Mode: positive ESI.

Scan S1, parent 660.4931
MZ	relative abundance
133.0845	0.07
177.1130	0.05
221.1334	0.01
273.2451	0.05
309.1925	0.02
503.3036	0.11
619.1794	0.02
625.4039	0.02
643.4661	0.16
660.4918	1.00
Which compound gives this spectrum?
Composition C32H70NO12+; not identified further. Class: Organooxygen compounds. Estimated probability 0.99. tR 65 s.
Peaks:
660.4918 C32H70NO12+ (precursor)
643.4661 C32H67O12+ (loss of NH3)
503.3036 C22H47O12+
309.1925 C14H29O7+
273.2451 C19H31N+•
221.1334 C17H17+
177.1130 C8H17O4+

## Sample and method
Run type: pooled QC
Title: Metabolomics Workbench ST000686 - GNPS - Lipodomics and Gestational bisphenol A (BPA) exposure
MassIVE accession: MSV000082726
